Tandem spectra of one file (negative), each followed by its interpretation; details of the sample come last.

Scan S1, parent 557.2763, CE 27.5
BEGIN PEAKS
109.030;9 C6H5O2-
125.024;30 C6H5O3-
135.045;7 C8H7O2-
137.024;33 C7H5O3-
145.030;7 C9H5O2-
151.003;6
153.019;100 C7H5O4-
164.011;19
165.019;11 C8H5O4-
203.072;14 C12H11O3-
245.081;5 C14H13O4-
253.051;17 C15H9O4-
271.061;27 C15H11O5-
285.207;15 C16H29O4-
289.072;20 C15H13O6-
513.286;5 C30H41O7-
539.266;11 C31H39O8-
557.274;11 precursor
END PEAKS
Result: Likely formula C31H42O9 ([M-H]-, ion C31H41O9-). Confidence 0.98.

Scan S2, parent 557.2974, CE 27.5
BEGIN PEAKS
59.014;100 C2H3O2-
71.014;28 C3H3O2-
73.029;9 C3H5O2-
83.014;2
85.030;10 C4H5O2-
89.024;40 C3H5O3-
101.024;24 C4H5O3-
113.024;18 C5H5O3-
119.035;14 C4H7O4-
155.108;5 C9H15O2-
161.045;9 C6H9O5-
179.057;13 C6H11O6-
335.222;6 C20H31O4-
357.135;3
479.262;3
497.202;3
497.275;65 C26H41O9-
557.299;26 precursor
END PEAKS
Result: Composition C28H45O11-; not identified further. Confidence 0.96.

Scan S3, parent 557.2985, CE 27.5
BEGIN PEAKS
59.014;79 C2H3O2-
71.014;22 C3H3O2-
73.029;6 C3H5O2-
85.029;6 C4H5O2-
89.025;33 C3H5O3-
101.024;22 C4H5O3-
113.024;10 C5H5O3-
137.024;9 C7H5O3-
150.032;22 C8H6O3-•
164.012;33
165.056;35 C9H9O3-
195.067;7 C10H11O4-
285.040;22 C15H9O6-
310.355;5
462.179;5
497.275;100 C26H41O9-
509.212;27
557.297;9 precursor
END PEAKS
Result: Composition C28H45O11-; not identified further. Confidence 0.98.

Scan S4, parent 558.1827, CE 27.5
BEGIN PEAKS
59.014;17 C2H3O2-
61.988;100
71.014;3
89.024;7 C3H5O3-
101.024;4
179.057;3
498.279;8
END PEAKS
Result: Formula only (level 4): ion C24H32NO14-; adduct uncertain.

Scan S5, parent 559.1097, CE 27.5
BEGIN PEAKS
59.014;3
71.014;7 C3H3O2-
115.004;19 C4H3O4-
119.050;22 C8H7O-
133.014;100 C4H5O5-
163.040;33 C9H7O3-
279.051;12 C13H11O7-
END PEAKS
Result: Composition C26H23O14-; not identified further. Confidence 0.98.
Structure candidates for C13H12O7 [2M-H]-, most likely first: 2-(p-coumaroyl)malic acid, O=C(O)CC(OC(=O)C=Cc1ccc(O)cc1)C(=O)O (0.30); O=C(O)CC(O)C(=O)OC(=O)C=Cc1ccc(O)cc1 (0.05); other (0.65)

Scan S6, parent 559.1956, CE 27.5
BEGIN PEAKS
59.014;27 C2H3O2-
61.988;3
71.014;10 C3H3O2-
73.030;3
85.030;7 C4H5O2-
89.024;11 C3H5O3-
101.024;20 C4H5O3-
113.024;7 C5H5O3-
125.025;2
181.087;18 C10H13O3-
189.129;7 C13H17O-
233.118;11 C14H17O3-
343.136;10
470.975;2
492.225;2
499.292;14
521.171;3
523.219;100 C26H35O11-
END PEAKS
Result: Likely formula C26H36O11 ([M+Cl]-, ion C26H36ClO11-). Confidence 0.92.

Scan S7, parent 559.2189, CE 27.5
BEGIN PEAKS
59.014;3
121.030;100 C7H5O2-
175.076;3
255.103;6 C16H15O3-
273.113;7 C16H17O4-
380.128;3
395.150;50 C23H23O6-
499.198;23 C27H31O9-
END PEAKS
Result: Composition C29H35O11-; not identified further. Confidence 0.98.
Structure candidates, most likely first: CC(=O)OC12COC1CC(O)C1(C)C(=O)C(O)C3=C(C)C(O)C(O)C(O)(C(OC(=O)c4ccccc4)C21)C3(C)C as [M-H]- (0.30); CC1=C2C3(O)C(=O)OC(C)(C)C2(CC1O)C(OC(=O)c1ccccc1)C1C2(O)COC2CC(O)C13C as [M+CH3COO]- (0.13); CC(=O)OCC1(O)C(O)CC(O)C2(C)C1C(OC(=O)c1ccccc1)C13CC(O)C(C)=C1C2(O)C(=O)OC3(C)C as [M-H]- (0.08); C=C(C)C1(O)CC(C)C2(O)C(C1OC(=O)c1ccccc1)C1OC1(CO)C(O)C1(O)C(=O)C(C)=CC12 as [M+CH3COO]- (0.07); other (0.42)

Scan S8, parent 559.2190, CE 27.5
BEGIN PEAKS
59.014;23 C2H3O2-
73.029;6 C3H5O2-
89.024;7 C3H5O3-
122.037;5
125.024;5 C6H5O3-
125.061;8 C7H9O2-
143.072;9 C7H11O3-
149.060;7 C9H9O2-
150.032;23 C8H6O3-•
161.061;5 C10H9O2-
164.048;5
165.056;40 C9H9O3-
167.071;100 C9H11O3-
179.072;14 C10H11O3-
195.066;10 C10H11O4-
407.078;6
499.292;8
523.217;9
END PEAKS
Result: Best ion formula, uncertain: C29H35O11-. Confidence 0.86.

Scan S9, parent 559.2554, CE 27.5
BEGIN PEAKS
122.037;3
181.087;100 C10H13O3-
189.129;3
233.118;2
559.253;4 precursor
END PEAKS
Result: Composition C30H39O10-; not identified further. Confidence 0.97.

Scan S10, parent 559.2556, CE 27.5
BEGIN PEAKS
122.037;3
181.087;100 C10H13O3-
189.129;3
233.118;3
559.252;4 precursor
END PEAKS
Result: Composition C30H39O10-; not identified further. Confidence 0.97.

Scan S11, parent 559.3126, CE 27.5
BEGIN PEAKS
59.014;100 C2H3O2-
61.988;5
71.014;36 C3H3O2-
73.029;5 C3H5O2-
83.014;2
85.030;7 C4H5O2-
87.009;3
89.024;48 C3H5O3-
101.024;29 C4H5O3-
113.025;22 C5H5O3-
119.035;16 C4H7O4-
121.029;2
161.045;6 C6H9O5-
179.056;10 C6H11O6-
441.249;8 C23H37O8-
499.291;80 C26H43O9-
END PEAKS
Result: Composition C28H47O11-; not identified further. Likely class: Prenol lipids. Confidence 1.00.

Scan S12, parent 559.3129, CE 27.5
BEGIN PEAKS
59.014;99 C2H3O2-
71.014;17 C3H3O2-
83.014;2
85.029;3
89.024;46 C3H5O3-
101.024;12 C4H5O3-
113.024;11 C5H5O3-
119.035;18 C4H7O4-
151.077;13 C9H11O2-
161.046;3
168.079;3
179.056;8 C6H11O6-
187.098;2
205.123;4
217.123;4
279.123;20 C15H19O5-
499.291;100 C26H43O9-
559.312;18 precursor
END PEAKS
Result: Composition C28H47O11-; not identified further. Likely class: Prenol lipids. Confidence 1.00.

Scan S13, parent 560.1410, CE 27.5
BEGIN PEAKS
71.014;13 C3H3O2-
115.004;7 C4H3O4-
134.037;30 C8H6O2-•
149.061;10 C9H9O2-
164.071;14 C9H10NO2-
178.027;3
193.051;100 C10H9O4-
206.083;14 C11H12NO3-
309.063;13 C14H13O8-
END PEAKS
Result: Likely formula C26H27NO13 ([M-H]-, ion C26H26NO13-). Confidence 0.87.

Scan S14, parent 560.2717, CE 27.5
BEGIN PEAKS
59.014;9 C2H3O2-
61.988;100
71.014;4
89.024;6 C3H5O3-
101.024;3
500.296;4
END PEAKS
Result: Level 4: C26H42NO12-.

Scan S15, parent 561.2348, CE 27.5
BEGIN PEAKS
59.014;32 C2H3O2-
61.988;19
85.029;32 C4H5O2-
96.960;4
101.025;3
113.024;36 C5H5O3-
121.030;100 C7H5O2-
201.127;3
203.108;3
221.119;5 C13H17O3-
247.134;5 C15H19O3-
265.145;3
278.701;3
307.156;20 C17H23O5-
339.160;6 C21H23O4-
351.197;3
486.131;3
501.298;4
END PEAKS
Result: Composition C29H37O11-; not identified further. Confidence 0.90.

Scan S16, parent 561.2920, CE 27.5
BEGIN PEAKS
57.034;2
59.014;56 C2H3O2-
61.988;3
71.014;18 C3H3O2-
73.029;2
78.919;1
85.030;8 C4H5O2-
87.009;1
87.045;1
89.025;15 C3H5O3-
99.009;2
101.024;21 C4H5O3-
113.025;10 C5H5O3-
119.035;4 C4H7O4-
121.030;5 C7H5O2-
135.077;1
561.293;100 precursor
END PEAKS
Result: Composition C27H45O12-; not identified further. Confidence 0.99.

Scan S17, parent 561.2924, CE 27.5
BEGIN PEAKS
59.014;78 C2H3O2-
71.014;40 C3H3O2-
73.030;5 C3H5O2-
83.014;2
85.029;11 C4H5O2-
87.009;2
89.024;36 C3H5O3-
95.014;2
101.025;24 C4H5O3-
113.025;20 C5H5O3-
119.035;11 C4H7O4-
121.030;5 C7H5O2-
399.238;2
561.294;100 precursor
END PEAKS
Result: Composition C27H45O12-; not identified further. Confidence 0.99.

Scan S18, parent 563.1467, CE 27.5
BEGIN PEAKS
59.014;24 C2H3O2-
60.993;10 CHO3-
71.014;10 C3H3O2-
72.993;48 C2HO3-
75.009;10 C2H3O3-
87.009;2
89.024;100 C3H5O3-
105.019;3
115.004;12 C4H3O4-
117.019;33 C4H5O4-
133.014;84 C4H5O5-
135.030;2
145.014;19 C5H5O5-
191.056;46 C7H11O6-
221.030;65 C7H9O8-
221.066;8 C8H13O7-
503.164;3
END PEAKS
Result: Likely formula C19H32O19 ([M-H]-, ion C19H31O19-). Confidence 0.97.

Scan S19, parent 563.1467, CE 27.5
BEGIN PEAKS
59.014;30 C2H3O2-
60.993;10 CHO3-
71.014;10 C3H3O2-
72.993;52 C2HO3-
75.009;9 C2H3O3-
89.024;100 C3H5O3-
99.009;2
105.019;2
115.004;17 C4H3O4-
117.019;32 C4H5O4-
133.014;74 C4H5O5-
145.014;19 C5H5O5-
191.056;36 C7H11O6-
221.030;49 C7H9O8-
221.067;2
END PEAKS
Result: Likely formula C19H32O19 ([M-H]-, ion C19H31O19-). Confidence 0.98.

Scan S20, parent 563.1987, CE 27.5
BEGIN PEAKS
93.035;26 C6H5O-
111.009;10 C5H3O3-
137.024;100 C7H5O3-
143.035;4 C6H7O4-
299.077;15 C13H15O8-
END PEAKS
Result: Best ion formula, uncertain: C24H35O15-. Confidence 0.84.

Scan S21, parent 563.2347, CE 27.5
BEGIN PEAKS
59.014;37 C2H3O2-
61.988;5
71.014;37 C3H3O2-
73.030;5 C3H5O2-
83.014;4
85.029;15 C4H5O2-
89.025;23 C3H5O3-
99.009;3
101.024;29 C4H5O3-
113.025;18 C5H5O3-
119.035;10 C4H7O4-
121.030;34 C7H5O2-
125.024;14 C6H5O3-
137.024;4 C7H5O3-
161.045;6 C6H9O5-
167.034;4
241.051;10 C14H9O4-
503.214;100 C23H35O12-
END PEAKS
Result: Composition C25H39O14-; not identified further. Confidence 1.00.

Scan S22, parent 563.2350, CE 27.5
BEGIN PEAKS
59.014;60 C2H3O2-
71.014;16 C3H3O2-
73.029;8 C3H5O2-
85.030;12 C4H5O2-
89.025;3
97.029;2
99.009;2
101.025;20 C4H5O3-
113.024;8 C5H5O3-
121.030;100 C7H5O2-
161.046;6 C6H9O5-
269.119;3
341.159;2
441.213;26 C22H33O9-
487.197;5
503.214;44 C23H35O12-
END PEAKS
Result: Composition C25H39O14-; not identified further. Confidence 1.00.

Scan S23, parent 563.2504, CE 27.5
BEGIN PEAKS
59.014;16 C2H3O2-
61.988;4
71.014;4
73.030;2
121.030;100 C7H5O2-
167.071;42 C9H11O3-
283.061;4 C16H11O5-
383.170;2
441.213;20 C22H33O9-
503.246;4
563.252;9 precursor
END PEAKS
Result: Composition C29H39O11-; not identified further. Likely class: Prenol lipids. Confidence 0.99.

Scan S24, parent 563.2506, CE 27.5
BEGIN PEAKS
59.014;11 C2H3O2-
121.030;100 C7H5O2-
305.140;3
323.149;3
365.159;2
383.169;5
441.213;21 C22H33O9-
END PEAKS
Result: Composition C29H39O11-; not identified further. Likely class: Prenol lipids. Confidence 0.99.

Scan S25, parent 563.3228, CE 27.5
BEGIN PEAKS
59.014;100 C2H3O2-
195.139;2
205.123;4
223.134;26 C13H19O3-
485.291;2
503.302;6 C29H43O7-
END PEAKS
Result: Precursor ion composition C31H47O9-; no structure assigned.

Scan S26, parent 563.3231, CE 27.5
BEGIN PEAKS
59.014;100 C2H3O2-
61.988;7
121.030;25
241.050;3
503.302;17 C21H45ClFN4O6-
563.323;10 precursor
END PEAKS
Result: The ion is best explained as C23H49ClFN4O8-.

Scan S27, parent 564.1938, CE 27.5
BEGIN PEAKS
59.014;54 C2H3O2-
71.014;30 C3H3O2-
85.030;2
89.024;50 C3H5O3-
101.025;27 C4H5O3-
113.024;16 C5H5O3-
119.035;19 C4H7O4-
122.025;2
179.035;2
180.039;3
279.109;100 C11H19O8-
END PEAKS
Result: Best ion formula, uncertain: C23H34NO15-. Confidence 0.81.

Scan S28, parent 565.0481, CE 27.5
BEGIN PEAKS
78.959;100 O3P-
96.970;56 H2O4P-
111.020;11 C4H3N2O2-
138.980;5 C2H4O5P-
150.980;5 C3H4O5P-
158.925;21
176.936;4
192.990;2 C5H6O6P-
211.001;10 C5H8O7P-
241.012;14 C6H10O8P-
272.957;12 C5H7O9P2-
280.022;4
305.018;2 C9H10N2O8P-
320.978;4 C6H11O11P2-
323.028;51 C9H12N2O9P-
384.983;4
565.047;77 precursor
END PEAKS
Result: Level 2: Uridine diphosphate glucose | C15H24N2O17P2 | [M-H]- | O=c1ccn(C2OC(COP(=O)(O)OP(=O)(O)OC3OC(CO)C(O)C(O)C3O)C(O)C2O)c(=O)[nH]1 Isomers are not excluded. Class: Nucleosides, nucleotides, and analogues / Pyrimidine nucleotides.

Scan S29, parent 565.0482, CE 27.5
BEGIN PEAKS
78.959;100 O3P-
96.970;55 H2O4P-
111.020;11 C4H3N2O2-
138.980;8 C2H4O5P-
150.980;6 C3H4O5P-
158.925;22
176.936;3
191.056;4
192.991;3 C5H6O6P-
211.001;11 C5H8O7P-
241.012;12 C6H10O8P-
272.957;12 C5H7O9P2-
280.024;4 C8H11NO8P-
320.979;3 C6H11O11P2-
323.029;46 C9H12N2O9P-
384.985;3 C9H11N2O11P2-
565.048;57 precursor
END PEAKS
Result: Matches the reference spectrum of Uridine diphosphate glucose. Formula C15H24N2O17P2, ion [M-H]-, structure O=c1ccn(C2OC(COP(=O)(O)OP(=O)(O)OC3OC(CO)C(O)C(O)C3O)C(O)C2O)c(=O)[nH]1. Isomers are not excluded. Class: Nucleosides, nucleotides, and analogues > Pyrimidine nucleotides.

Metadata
Source given for the study: Taxus wallichiana var. chinensis
Mass spectrometer: Q Exactive
Data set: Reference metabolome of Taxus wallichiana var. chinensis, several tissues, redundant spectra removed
